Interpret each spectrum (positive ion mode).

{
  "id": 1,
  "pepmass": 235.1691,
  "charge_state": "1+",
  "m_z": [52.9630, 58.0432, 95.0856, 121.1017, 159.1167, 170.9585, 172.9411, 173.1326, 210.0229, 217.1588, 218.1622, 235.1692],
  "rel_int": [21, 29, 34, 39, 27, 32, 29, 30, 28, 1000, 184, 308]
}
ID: C15H23O2+; most likely C15H22O2 as [M+H]+. No structure assigned. Confidence 0.96. Retention 4.1 min.
Ranked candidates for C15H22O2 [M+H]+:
  0.08 3,5-Di-tert-butylbenzoic acid, CC(C)(C)c1cc(C(=O)O)cc(C(C)(C)C)c1
  0.03 3,5-Di-tert-butylsalicylaldehyde, CC(C)(C)c1cc(C=O)c(O)c(C(C)(C)C)c1
  0.89 other

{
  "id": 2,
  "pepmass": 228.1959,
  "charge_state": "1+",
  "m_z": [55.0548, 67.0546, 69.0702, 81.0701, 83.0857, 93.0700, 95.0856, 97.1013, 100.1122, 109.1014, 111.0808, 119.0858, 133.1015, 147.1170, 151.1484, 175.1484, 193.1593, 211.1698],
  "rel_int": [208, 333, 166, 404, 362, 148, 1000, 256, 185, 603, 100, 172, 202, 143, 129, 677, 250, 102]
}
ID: Ion formula C13H26NO2+; adduct and structure open. Confidence 1.00. Retention 4.1 min.

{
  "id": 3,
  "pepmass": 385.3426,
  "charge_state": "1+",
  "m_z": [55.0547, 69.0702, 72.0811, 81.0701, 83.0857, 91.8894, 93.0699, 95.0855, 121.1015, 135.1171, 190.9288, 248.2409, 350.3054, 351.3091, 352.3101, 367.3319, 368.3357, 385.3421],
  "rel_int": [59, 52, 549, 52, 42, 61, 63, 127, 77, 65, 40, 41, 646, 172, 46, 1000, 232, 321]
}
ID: C22H45N2O3+; most likely C22H44N2O3 as [M+H]+. No structure assigned. Confidence 0.97. Retention 4.1 min.

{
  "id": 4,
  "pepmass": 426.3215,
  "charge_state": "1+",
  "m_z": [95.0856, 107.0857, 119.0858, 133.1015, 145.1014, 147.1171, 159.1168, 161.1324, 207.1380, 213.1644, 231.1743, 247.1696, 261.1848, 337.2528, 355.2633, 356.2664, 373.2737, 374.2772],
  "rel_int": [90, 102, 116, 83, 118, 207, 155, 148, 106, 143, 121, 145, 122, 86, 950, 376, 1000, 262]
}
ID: cholic acid, CC(CCC(=O)O)C1CCC2C3C(O)CC4CC(O)CCC4(C)C3CC(O)C12C or a close isomer (C24H40O5, [M+NH4]+). Confidence 0.97. Retention 4.2 min.
Ranked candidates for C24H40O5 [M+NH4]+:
  0.44 cholic acid, CC(CCC(=O)O)C1CCC2C3C(O)CC4CC(O)CCC4(C)C3CC(O)C12C
  0.10 Muricholic acid, CC(CCC(=O)O)C1CCC2C3C(O)C(O)C4CC(O)CCC4(C)C3CCC12C
  0.07 CC(CCC(=O)O)C1C(O)CC2C3C(O)CC4CCCCC4(C)C3CC(O)C21C
  0.05 CC(CCC(=O)O)C1CC(O)C2C3CCC4CC(O)CCC4(C)C3C(O)CC12C
  0.04 1,3,12-Trihydroxycholan-24-oic acid, CC(CCC(=O)O)C1CCC2C3CCC4CC(O)CC(O)C4(C)C3CC(O)C12C
  0.30 other

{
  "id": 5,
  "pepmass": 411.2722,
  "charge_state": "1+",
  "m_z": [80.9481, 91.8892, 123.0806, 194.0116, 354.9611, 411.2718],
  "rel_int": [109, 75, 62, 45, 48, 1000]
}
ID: Unassigned. Retention 4.2 min.

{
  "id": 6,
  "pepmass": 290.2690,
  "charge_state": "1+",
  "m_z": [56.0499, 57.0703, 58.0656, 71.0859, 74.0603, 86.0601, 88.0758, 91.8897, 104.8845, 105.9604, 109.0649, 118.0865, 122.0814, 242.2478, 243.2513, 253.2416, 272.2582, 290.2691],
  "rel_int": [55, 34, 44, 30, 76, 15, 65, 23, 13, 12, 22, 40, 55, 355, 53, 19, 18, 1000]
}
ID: C16H36NO3+; most likely C16H35NO3 as [M+H]+. No structure assigned. Confidence 0.90. Retention 4.3 min.
Ranked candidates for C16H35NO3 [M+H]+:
  0.49 N,N-bis(2-hydroxyethyl)dodecan-1-amine oxide, CCCCCCCCCCCC[N+]([O-])(CCO)CCO
  0.51 other

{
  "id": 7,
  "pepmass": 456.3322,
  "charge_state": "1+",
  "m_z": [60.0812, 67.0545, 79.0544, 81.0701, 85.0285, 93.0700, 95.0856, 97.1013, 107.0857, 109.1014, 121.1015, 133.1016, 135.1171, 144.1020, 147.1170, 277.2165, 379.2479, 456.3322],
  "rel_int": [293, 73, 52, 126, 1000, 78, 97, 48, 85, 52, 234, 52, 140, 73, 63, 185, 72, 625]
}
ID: [M+H]+ of CAR 18:2;O2, C25H45NO6 (rule-based lipid annotation). Retention 4.3 min.

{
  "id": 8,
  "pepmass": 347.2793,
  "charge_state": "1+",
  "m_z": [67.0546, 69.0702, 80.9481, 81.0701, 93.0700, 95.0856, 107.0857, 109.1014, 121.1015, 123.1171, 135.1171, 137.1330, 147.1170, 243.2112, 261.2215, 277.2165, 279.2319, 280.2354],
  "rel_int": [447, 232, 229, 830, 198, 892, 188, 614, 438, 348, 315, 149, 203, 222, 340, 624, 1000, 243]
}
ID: C19H39O5+; most likely C19H38O5 as [M+H]+. No structure assigned. Confidence 0.96. Retention 4.4 min.
Ranked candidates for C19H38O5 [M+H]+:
  0.04 methyl 9,10,18-trihydroxyoctadecanoate, COC(=O)CCCCCCCC(O)C(O)CCCCCCCCO
  0.04 9,18-dihydroxy-10-methoxyoctadecanoic acid, COC(CCCCCCCCO)C(O)CCCCCCCC(=O)O
  0.04 10,18-dihydroxy-9-methoxyoctadecanoic acid, COC(CCCCCCCC(=O)O)C(O)CCCCCCCCO
  0.88 other

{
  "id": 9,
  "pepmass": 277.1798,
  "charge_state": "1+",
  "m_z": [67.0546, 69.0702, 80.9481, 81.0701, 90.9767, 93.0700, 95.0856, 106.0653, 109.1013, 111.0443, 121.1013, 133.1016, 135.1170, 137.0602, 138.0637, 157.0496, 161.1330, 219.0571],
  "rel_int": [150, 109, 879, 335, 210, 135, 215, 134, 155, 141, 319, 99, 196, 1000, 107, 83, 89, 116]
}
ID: Ion formula C17H25O3+; adduct and structure open. Confidence 1.00. Retention 4.4 min.
Ranked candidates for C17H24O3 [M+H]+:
  0.22 shogaol, CCCCCC=CC(=O)CCc1ccc(O)c(OC)c1
  0.78 other

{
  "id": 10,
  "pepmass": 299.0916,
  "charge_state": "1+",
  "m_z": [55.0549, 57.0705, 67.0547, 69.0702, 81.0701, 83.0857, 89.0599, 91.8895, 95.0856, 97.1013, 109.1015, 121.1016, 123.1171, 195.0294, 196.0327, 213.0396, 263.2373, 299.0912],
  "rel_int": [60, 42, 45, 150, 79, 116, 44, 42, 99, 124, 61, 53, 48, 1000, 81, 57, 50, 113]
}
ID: C17H15O5+; most likely C17H14O5 as [M+H]+. No structure assigned. Confidence 0.90. Retention 4.4 min.

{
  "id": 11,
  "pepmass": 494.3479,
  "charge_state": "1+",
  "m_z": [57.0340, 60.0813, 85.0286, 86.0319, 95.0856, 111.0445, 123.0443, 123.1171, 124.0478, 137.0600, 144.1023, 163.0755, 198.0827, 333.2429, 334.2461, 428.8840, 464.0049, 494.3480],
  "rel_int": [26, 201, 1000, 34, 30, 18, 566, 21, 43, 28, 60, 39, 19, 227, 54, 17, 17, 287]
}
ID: [M+H]+ of CAR 21:4;O2, C28H47NO6 (rule-based lipid annotation). Retention 4.4 min.

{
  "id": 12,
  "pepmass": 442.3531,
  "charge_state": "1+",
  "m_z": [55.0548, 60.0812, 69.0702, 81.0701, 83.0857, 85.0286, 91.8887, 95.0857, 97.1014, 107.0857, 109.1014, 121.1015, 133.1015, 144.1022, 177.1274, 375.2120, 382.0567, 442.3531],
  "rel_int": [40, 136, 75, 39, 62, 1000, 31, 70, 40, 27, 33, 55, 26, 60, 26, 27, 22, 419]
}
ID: Level 3: CAR 18:1;O | C25H47NO5 | [M+H]+. Retention 4.4 min.

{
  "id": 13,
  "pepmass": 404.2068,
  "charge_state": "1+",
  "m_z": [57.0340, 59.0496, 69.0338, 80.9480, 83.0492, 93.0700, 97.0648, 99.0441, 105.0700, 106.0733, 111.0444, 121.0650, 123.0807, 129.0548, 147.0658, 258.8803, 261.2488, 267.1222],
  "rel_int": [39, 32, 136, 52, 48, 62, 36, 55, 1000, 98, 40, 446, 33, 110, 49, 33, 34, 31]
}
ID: Ion formula C22H30NO6+; adduct and structure open. Confidence 1.00. Retention 4.4 min.

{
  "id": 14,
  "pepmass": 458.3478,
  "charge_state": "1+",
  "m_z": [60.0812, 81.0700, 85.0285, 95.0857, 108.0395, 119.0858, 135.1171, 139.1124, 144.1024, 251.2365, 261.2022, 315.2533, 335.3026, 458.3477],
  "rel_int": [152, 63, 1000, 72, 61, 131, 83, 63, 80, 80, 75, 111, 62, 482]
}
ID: Fragments are those of a acylcarnitine. Mass fits CAR 18:1;O2, C25H47NO6, as [M+H]+. Retention 4.5 min.

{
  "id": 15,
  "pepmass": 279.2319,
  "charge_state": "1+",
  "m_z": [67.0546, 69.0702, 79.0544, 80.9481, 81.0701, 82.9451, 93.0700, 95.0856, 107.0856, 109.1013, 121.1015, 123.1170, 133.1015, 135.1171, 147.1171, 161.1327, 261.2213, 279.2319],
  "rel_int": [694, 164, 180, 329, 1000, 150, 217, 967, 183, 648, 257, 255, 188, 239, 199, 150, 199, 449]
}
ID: Ion formula C18H31O2+; adduct and structure open. Class: Fatty Acyls. Confidence 1.00. Retention 4.6 min.

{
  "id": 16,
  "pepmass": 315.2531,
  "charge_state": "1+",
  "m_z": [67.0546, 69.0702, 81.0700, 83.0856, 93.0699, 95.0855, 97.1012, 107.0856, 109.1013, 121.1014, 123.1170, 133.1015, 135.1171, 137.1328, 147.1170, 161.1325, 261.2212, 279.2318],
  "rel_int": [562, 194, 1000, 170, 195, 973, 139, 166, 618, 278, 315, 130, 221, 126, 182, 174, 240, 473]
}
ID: C18H35O4+; most likely C18H34O4 as [M+H]+. No structure assigned. Confidence 0.80. Retention 4.6 min.
Ranked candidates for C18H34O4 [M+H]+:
  0.10 18-hydroxy-(9,10)-epoxy-octadecanoate, O=C(O)CCCCCCCC1OC1CCCCCCCCO
  0.90 other

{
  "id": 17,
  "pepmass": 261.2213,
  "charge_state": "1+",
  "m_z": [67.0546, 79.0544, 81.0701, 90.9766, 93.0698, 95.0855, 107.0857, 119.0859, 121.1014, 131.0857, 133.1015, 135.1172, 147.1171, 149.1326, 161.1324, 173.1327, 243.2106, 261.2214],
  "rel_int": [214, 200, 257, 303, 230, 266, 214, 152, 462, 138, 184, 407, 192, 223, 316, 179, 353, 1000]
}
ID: Ion formula C18H29O+; adduct and structure open. Confidence 1.00. Retention 4.6 min.

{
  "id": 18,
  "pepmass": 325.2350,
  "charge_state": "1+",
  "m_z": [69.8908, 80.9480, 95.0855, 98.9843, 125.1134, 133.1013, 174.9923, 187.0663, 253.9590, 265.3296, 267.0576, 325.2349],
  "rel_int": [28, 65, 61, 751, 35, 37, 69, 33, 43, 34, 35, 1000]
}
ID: No annotation. Retention 4.6 min.

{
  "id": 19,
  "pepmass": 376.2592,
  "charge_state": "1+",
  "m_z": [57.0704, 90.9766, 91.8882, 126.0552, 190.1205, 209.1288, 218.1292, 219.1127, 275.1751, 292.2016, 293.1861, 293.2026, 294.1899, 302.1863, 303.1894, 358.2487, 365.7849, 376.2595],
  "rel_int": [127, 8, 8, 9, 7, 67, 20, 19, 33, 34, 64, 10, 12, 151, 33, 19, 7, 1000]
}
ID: Ion formula C21H34N3O3+; adduct and structure open. Confidence 0.93. Retention 4.6 min.

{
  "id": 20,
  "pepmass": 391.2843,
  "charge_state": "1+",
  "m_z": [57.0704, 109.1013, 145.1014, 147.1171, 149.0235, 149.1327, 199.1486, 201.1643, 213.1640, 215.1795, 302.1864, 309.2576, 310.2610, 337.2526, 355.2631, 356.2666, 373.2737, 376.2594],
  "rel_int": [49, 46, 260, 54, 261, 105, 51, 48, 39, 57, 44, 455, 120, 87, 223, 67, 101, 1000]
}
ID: Ion formula C24H39O4+; adduct and structure open. Confidence 1.00. Retention 4.7 min.

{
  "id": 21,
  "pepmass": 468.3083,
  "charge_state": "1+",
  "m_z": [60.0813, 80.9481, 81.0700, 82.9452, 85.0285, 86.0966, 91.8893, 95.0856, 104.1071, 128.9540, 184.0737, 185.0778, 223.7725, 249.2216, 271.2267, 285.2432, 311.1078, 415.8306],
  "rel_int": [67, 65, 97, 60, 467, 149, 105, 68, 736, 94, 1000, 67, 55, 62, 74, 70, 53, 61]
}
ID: Level 3: LPC 14:0 | C22H46NO7P | [M+H]+. Retention 4.8 min.

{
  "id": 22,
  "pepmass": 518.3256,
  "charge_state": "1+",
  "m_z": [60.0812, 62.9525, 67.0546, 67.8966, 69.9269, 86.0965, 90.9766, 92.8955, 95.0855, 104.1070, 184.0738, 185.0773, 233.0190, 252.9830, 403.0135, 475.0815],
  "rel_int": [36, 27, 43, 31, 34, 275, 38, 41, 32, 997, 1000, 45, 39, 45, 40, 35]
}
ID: Fragments are those of a lysophosphatidylcholine. Mass fits LPC 18:3, C26H48NO7P, as [M+H]+. Retention 4.8 min.

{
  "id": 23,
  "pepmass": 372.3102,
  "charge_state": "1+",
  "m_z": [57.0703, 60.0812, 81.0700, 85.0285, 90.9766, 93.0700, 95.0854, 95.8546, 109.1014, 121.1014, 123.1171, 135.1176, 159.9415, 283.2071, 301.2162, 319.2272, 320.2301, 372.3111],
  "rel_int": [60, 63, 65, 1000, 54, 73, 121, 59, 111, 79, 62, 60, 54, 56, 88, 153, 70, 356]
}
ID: Ion formula C21H42NO4+; adduct and structure open. Confidence 0.98. Retention 4.9 min.

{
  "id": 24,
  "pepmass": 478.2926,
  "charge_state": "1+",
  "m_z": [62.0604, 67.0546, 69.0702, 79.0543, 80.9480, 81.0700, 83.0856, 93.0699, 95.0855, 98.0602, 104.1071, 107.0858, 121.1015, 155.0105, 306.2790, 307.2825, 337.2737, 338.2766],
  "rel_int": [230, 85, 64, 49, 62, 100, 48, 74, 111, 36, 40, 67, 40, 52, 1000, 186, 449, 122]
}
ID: [M+H]+ of LPE 18:2, C23H44NO7P (rule-based lipid annotation). Retention 5.0 min.

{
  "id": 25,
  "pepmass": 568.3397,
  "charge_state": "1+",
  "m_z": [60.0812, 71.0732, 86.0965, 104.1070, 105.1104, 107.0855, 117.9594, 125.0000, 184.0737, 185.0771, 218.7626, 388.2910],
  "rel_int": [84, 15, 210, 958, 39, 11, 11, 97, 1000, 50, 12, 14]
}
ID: lysophosphatidylcholine; LPC 22:6; C30H50NO7P; [M+H]+. The chain is known only by its carbons and double bonds. Retention 5.1 min.

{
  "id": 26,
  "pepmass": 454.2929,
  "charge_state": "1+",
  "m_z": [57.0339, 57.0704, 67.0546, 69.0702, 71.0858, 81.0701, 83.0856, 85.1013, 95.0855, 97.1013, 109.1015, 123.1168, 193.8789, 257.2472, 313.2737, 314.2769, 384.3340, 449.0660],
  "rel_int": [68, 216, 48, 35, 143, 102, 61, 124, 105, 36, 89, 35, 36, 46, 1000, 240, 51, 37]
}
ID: lysophosphatidylethanolamine; LPE 16:0; C21H44NO7P; [M+H]+. Retention 5.1 min.

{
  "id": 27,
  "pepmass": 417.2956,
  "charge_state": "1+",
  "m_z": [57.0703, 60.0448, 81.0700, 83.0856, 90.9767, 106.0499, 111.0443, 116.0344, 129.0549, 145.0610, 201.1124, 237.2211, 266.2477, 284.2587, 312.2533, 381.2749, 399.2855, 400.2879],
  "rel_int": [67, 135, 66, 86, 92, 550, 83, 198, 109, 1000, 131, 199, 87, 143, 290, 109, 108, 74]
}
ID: C21H41N2O6+; most likely C21H40N2O6 as [M+H]+. No structure assigned. Class: Carboxylic acids and derivatives. Confidence 0.96. Retention 5.1 min.
Ranked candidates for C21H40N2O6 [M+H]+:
  0.15 CCCCCCCCCCCCCC(O)CC(=O)NCC(=O)NC(CO)C(=O)O (in silico)
  0.06 CC(C)CCCCCCCCCCC(O)CC(=O)NCC(=O)NC(CO)C(=O)O (in silico)
  0.79 other

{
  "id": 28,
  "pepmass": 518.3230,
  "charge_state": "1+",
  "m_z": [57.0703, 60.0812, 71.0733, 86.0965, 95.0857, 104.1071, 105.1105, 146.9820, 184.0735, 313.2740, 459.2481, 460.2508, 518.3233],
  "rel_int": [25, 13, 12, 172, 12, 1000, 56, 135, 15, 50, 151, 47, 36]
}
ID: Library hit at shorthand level: LPC 16:0 | C24H50NO7P | [M+Na]+. Retention 5.2 min.

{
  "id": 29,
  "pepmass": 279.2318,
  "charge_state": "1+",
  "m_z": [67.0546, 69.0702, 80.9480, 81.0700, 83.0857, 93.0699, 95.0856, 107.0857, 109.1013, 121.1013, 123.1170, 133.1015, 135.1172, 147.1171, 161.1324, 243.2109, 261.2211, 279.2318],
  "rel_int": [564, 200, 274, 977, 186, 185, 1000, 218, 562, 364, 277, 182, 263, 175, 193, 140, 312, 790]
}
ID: Ion formula C18H31O2+; adduct and structure open. Class: Fatty Acyls. Confidence 1.00. Retention 5.3 min.

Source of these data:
Source: Mus musculus
Mass spectrometer: Q Exactive
Sample metadata: material: feces
Study: Mono-Colonized GF Reporter Mice
Keywords: Germ-free, Mouse
MassIVE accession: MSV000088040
